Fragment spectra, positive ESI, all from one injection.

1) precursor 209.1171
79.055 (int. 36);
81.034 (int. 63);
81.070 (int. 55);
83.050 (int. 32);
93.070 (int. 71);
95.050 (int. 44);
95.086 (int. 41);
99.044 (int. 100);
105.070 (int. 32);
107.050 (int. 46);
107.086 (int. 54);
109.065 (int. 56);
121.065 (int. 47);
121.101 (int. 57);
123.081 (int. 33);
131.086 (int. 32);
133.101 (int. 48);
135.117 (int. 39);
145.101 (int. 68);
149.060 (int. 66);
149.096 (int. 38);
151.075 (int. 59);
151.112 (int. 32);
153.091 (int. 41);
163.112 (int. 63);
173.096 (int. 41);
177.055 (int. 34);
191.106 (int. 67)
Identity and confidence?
Ion formula C12H17O3+; adduct and structure open. Confidence 1.00. RT 2.9 min.
Annotated peaks: 79.055 C6H7+ | 81.034 C5H5O+ | 81.070 C6H9+ | 83.050 C5H7O+ | 93.070 C7H9+ | 95.050 C6H7O+ | 95.086 C7H11+ | 99.044 C5H7O2+ | 105.070 C8H9+ | 107.050 C7H7O+ | 107.086 C8H11+ | 109.065 C7H9O+ | 121.065 C8H9O+ (loss of C4H8O2) | 121.101 C9H13+ (loss of C3H4O3) | 131.086 C10H11+ (loss of C2H6O3) | 133.101 C10H13+ (loss of C2H4O3) | 135.117 C10H15+ (loss of C2H2O3) | 145.101 C11H13+ (loss of CH2O2 + H2O) | 149.060 C9H9O2+ (loss of C3H8O) | 149.096 C10H13O+ (loss of C2H4O2) | 151.075 C9H11O2+ (loss of C3H6O) | 151.112 C10H15O+ (loss of C2H2O2) | 153.091 C9H13O2+ (loss of C3H4O) | 163.112 C11H15O+ (loss of CH2O2) | 173.096 C12H13O+ (loss of 2 H2O) | 191.106 C12H15O2+ (loss of H2O)

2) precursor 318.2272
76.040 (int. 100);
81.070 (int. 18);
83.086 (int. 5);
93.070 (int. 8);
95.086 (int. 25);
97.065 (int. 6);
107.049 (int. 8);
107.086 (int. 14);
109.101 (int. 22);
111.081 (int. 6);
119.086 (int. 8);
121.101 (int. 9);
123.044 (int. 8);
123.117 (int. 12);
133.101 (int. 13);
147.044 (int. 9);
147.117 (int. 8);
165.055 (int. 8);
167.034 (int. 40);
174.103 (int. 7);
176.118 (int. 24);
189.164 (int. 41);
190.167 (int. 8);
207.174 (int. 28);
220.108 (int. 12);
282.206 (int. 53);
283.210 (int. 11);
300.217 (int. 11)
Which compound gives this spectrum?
Best ion formula, uncertain: C16H32NO5+. Confidence 0.51. RT 2.9 min.
Annotated peaks: 76.040 C2H6NO2+ | 81.070 C6H9+ | 83.086 C6H11+ | 93.070 C7H9+ | 95.086 C7H11+ | 97.065 C6H9O+ | 107.049 C7H7O+ | 107.086 C8H11+ | 109.101 C8H13+ | 111.081 C7H11O+ | 119.086 C9H11+ | 121.101 C9H13+ | 123.044 C7H7O2+ | 123.117 C9H15+ | 133.101 C10H13+ | 147.044 C9H7O2+ | 147.117 C11H15+ | 165.055 C9H9O3+ | 189.164 C14H21+ | 207.174 C14H23O+ | 282.206 C16H28NO3+ (loss of 2 H2O) | 300.217 C16H30NO4+ (loss of H2O)

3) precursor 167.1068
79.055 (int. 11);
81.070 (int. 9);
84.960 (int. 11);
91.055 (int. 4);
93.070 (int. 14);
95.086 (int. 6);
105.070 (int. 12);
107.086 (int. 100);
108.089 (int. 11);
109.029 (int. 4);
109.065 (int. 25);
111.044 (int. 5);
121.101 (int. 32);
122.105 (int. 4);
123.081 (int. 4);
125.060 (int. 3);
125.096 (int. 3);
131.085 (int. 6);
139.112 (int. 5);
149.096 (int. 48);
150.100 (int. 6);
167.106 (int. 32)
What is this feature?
Ion formula C10H15O2+; adduct and structure open. Confidence 1.00. RT 2.9 min.
Annotated peaks: 79.055 C6H7+ (loss of C4H8O2) | 81.070 C6H9+ (loss of C4H6O2) | 93.070 C7H9+ (loss of C3H6O2) | 95.086 C7H11+ (loss of C3H4O2) | 105.070 C8H9+ (loss of C2H6O2) | 107.086 C8H11+ (loss of C2H4O2) | 109.065 C7H9O+ (loss of C3H6O) | 111.044 C6H7O2+ (loss of C4H8) | 121.101 C9H13+ (loss of CH2O2) | 131.085 C10H11+ (loss of 2 H2O) | 139.112 C9H15O+ (loss of CO) | 149.096 C10H13O+ (loss of H2O) | 167.106 precursor

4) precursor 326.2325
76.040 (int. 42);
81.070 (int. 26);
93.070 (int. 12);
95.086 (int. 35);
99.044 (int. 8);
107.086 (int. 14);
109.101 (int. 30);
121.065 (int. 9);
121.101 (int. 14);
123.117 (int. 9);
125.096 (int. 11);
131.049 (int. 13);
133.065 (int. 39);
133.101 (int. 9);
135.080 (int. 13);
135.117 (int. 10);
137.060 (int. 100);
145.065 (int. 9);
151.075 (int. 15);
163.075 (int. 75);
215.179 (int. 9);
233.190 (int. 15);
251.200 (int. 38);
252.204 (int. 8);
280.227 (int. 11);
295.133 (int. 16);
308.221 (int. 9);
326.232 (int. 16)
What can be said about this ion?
Ion formula C18H32NO4+; adduct and structure open. Class: Phenols. Confidence 0.98. RT 2.9 min.
Annotated peaks: 81.070 C6H9+ | 93.070 C7H9+ | 95.086 C7H11+ | 99.044 C5H7O2+ | 107.086 C8H11+ | 109.101 C8H13+ | 121.065 C8H9O+ | 121.101 C9H13+ | 123.117 C9H15+ | 131.049 C9H7O+ | 133.065 C9H9O+ | 133.101 C10H13+ | 135.117 C10H15+ | 137.060 C8H9O2+ | 145.065 C10H9O+ | 151.075 C9H11O2+ | 163.075 C10H11O2+ | 215.179 C16H23+ | 233.190 C16H25O+ (loss of C2H7NO3) | 251.200 C16H27O2+ (loss of C2H5NO2) | 280.227 C17H30NO2+ (loss of CH2O2) | 308.221 C18H30NO3+ (loss of H2O) | 326.232 precursor

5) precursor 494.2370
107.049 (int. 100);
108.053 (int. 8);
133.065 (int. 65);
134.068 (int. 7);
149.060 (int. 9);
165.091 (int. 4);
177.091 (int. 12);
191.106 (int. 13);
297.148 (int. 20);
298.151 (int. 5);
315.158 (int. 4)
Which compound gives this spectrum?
[M+NH4]+ of 1,7-bis(4-hydroxyphenyl)-5-[(2R,3R,4S,5S,6R)-3,4,5-trihydroxy-6-(hydroxymethyl)oxan-2-yl]oxyheptan-3-one (C25H32O9); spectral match. O=C(CCc1ccc(O)cc1)CC(CCc1ccc(O)cc1)OC1OC(CO)C(O)C(O)C1O Regioisomers cannot be ruled out by MS2. Class: Phenylpropanoids and polyketides > Diarylheptanoids. RT 2.9 min.
Annotated peaks: 107.049 C7H7O+ | 133.065 C9H9O+ | 149.060 C9H9O2+ | 165.091 C10H13O2+ | 177.091 C11H13O2+ | 191.106 C12H15O2+ | 297.148 C19H21O3+ | 315.158 C19H23O4+

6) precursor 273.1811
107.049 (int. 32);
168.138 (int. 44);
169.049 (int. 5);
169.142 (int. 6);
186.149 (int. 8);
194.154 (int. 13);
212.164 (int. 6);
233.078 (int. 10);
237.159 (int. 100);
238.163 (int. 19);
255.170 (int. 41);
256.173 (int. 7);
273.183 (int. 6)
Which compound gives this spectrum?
Best ion formula, uncertain: C13H25N2O4+. Confidence 0.62. RT 2.9 min.
Annotated peaks: 107.049 C7H7O+ | 168.138 C10H18NO+ | 186.149 C10H20NO2+ (loss of C3H5NO2) | 194.154 C12H20NO+ (loss of CH5NO3) | 212.164 C12H22NO2+ (loss of CH3NO2) | 237.159 C13H21N2O2+ (loss of 2 H2O) | 255.170 C13H23N2O3+ (loss of H2O) | 273.183 precursor

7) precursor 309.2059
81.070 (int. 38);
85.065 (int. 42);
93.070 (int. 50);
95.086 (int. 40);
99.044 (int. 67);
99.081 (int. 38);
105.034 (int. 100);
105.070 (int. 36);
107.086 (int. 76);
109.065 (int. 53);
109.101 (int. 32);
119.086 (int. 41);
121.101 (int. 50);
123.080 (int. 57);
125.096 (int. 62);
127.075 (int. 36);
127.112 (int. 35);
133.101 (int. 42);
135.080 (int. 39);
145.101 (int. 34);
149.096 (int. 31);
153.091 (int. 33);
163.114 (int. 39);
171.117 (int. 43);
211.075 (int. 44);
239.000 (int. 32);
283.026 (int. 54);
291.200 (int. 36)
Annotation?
Ion formula C18H29O4+; adduct and structure open. Confidence 0.99. RT 3.0 min.
Annotated peaks: 81.070 C6H9+ | 85.065 C5H9O+ | 93.070 C7H9+ | 95.086 C7H11+ | 99.044 C5H7O2+ | 99.081 C6H11O+ | 105.034 C7H5O+ | 105.070 C8H9+ | 107.086 C8H11+ | 109.065 C7H9O+ | 109.101 C8H13+ | 119.086 C9H11+ | 121.101 C9H13+ | 127.075 C7H11O2+ | 127.112 C8H15O+ | 133.101 C10H13+ | 145.101 C11H13+ | 149.096 C10H13O+ | 153.091 C9H13O2+

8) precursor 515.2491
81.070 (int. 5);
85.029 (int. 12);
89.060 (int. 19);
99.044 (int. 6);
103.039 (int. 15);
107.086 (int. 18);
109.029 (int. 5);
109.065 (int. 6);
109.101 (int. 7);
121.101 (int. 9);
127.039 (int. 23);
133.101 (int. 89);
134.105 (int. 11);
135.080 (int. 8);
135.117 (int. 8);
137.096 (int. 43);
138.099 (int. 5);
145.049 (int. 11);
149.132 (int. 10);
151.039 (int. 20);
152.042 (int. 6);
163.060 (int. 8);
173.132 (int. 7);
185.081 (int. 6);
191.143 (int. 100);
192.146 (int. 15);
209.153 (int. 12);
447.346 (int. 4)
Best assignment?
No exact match. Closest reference: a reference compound, CC1=C(C=CC(C)OC2OC(CO)C(O)C(O)C2OC2OCC(O)(CO)C2O)C(C)(C)CC(=O)C1 ([M+H]+ 503.2487), shifted by +12.0000 (+C). Ion C25H39O11+, neutral C25H38O11. Treat the relationship as a lead only. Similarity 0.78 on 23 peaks. RT 3.0 min.
Annotated peaks: 81.070 C6H9+ | 85.029 C4H5O2+ | 107.086 C8H11+ | 109.029 C6H5O2+ | 109.065 C7H9O+ | 109.101 C8H13+ | 121.101 C9H13+ | 133.101 C10H13+ | 135.117 C10H15+ | 137.096 C9H13O+ | 145.049 C6H9O4+ | 149.132 C11H17+ | 173.132 C13H17+ | 191.143 C13H19O+ | 209.153 C13H21O2+

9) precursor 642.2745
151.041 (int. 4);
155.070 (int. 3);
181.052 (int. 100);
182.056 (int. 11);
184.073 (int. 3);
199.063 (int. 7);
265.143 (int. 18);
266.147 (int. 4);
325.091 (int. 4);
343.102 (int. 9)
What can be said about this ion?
Ion formula C30H44NO14+; adduct and structure open. Confidence 0.99. RT 3.0 min.
Annotated peaks: 181.052 C12H7NO+• | 265.143 C15H21O4+ | 325.091 C15H17O8+ | 343.102 C15H19O9+

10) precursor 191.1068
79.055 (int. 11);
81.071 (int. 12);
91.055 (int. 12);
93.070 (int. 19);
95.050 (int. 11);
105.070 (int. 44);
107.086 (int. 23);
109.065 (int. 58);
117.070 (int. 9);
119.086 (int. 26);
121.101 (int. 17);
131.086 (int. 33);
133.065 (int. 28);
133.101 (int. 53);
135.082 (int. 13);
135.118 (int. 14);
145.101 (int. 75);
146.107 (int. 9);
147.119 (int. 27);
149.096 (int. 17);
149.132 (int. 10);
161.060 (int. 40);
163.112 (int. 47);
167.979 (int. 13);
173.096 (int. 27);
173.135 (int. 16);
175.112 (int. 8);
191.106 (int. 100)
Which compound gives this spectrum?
Ion formula C12H15O2+; adduct and structure open. Confidence 1.00. RT 3.1 min.
Annotated peaks: 79.055 C6H7+ | 91.055 C7H7+ | 93.070 C7H9+ (loss of C5H6O2) | 95.050 C6H7O+ (loss of C6H8O) | 105.070 C8H9+ (loss of C4H6O2) | 107.086 C8H11+ (loss of C4H4O2) | 109.065 C7H9O+ (loss of C5H6O) | 117.070 C9H9+ (loss of C3H6O2) | 119.086 C9H11+ (loss of C3H4O2) | 121.101 C9H13+ (loss of C3H2O2) | 131.086 C10H11+ (loss of C2H4O2) | 133.065 C9H9O+ (loss of C3H6O) | 133.101 C10H13+ (loss of C2H2O2) | 145.101 C11H13+ (loss of CH2O2) | 149.096 C10H13O+ (loss of C2H2O) | 161.060 C10H9O2+ (loss of C2H6) | 163.112 C11H15O+ (loss of CO) | 173.096 C12H13O+ (loss of H2O) | 191.106 precursor

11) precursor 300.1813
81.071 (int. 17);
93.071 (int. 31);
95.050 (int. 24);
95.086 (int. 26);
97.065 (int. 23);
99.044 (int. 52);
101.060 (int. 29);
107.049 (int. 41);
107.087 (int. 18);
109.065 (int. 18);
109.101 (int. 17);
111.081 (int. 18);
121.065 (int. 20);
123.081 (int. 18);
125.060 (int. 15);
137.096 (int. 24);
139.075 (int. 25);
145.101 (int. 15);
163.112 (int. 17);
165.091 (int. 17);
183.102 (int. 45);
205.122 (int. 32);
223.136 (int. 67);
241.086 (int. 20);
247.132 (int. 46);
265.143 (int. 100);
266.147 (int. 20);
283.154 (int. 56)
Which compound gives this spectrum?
Ion C15H26NO5+, likely [M+NH4]+ of C15H22O5; structure open. Confidence 0.97. RT 3.1 min.
Annotated peaks: 95.050 C6H7O+ | 95.086 C7H11+ | 97.065 C6H9O+ | 99.044 C5H7O2+ | 101.060 C5H9O2+ | 107.049 C7H7O+ | 109.065 C7H9O+ | 109.101 C8H13+ | 111.081 C7H11O+ | 121.065 C8H9O+ | 125.060 C7H9O2+ | 137.096 C9H13O+ | 139.075 C8H11O2+ | 145.101 C11H13+ | 163.112 C11H15O+ | 165.091 C10H13O2+ | 183.102 C10H15O3+ | 205.122 C13H17O2+ (loss of C2H9NO3) | 247.132 C15H19O3+ (loss of 2 H2O + NH3) | 265.143 C15H21O4+ (loss of H2O + NH3) | 283.154 C15H23O5+ (loss of NH3)

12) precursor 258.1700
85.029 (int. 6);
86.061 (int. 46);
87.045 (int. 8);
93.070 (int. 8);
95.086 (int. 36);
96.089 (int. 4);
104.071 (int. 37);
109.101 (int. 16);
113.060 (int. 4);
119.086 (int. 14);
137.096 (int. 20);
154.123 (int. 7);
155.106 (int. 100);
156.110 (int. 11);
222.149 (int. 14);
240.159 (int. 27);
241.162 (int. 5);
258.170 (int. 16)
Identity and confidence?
Ion C13H24NO4+, likely [M+H]+ of C13H23NO4; structure open. Confidence 0.89. RT 3.1 min.
Annotated peaks: 85.029 C4H5O2+ | 86.061 C4H8NO+ | 87.045 C4H7O2+ | 93.070 C7H9+ | 95.086 C7H11+ | 104.071 C4H10NO2+ | 109.101 C8H13+ | 119.086 C9H11+ | 137.096 C9H13O+ | 154.123 C9H16NO+ | 155.106 C9H15O2+ | 222.149 C13H20NO2+ (loss of 2 H2O) | 240.159 C13H22NO3+ (loss of H2O) | 258.170 precursor

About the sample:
Source given for the study: environmental samples
Acquired on: Q Exactive
Setting: roommates apartment
Material: surface swab
Extract: 50% ethanol swab
Title: MS Human Habitat Group 4
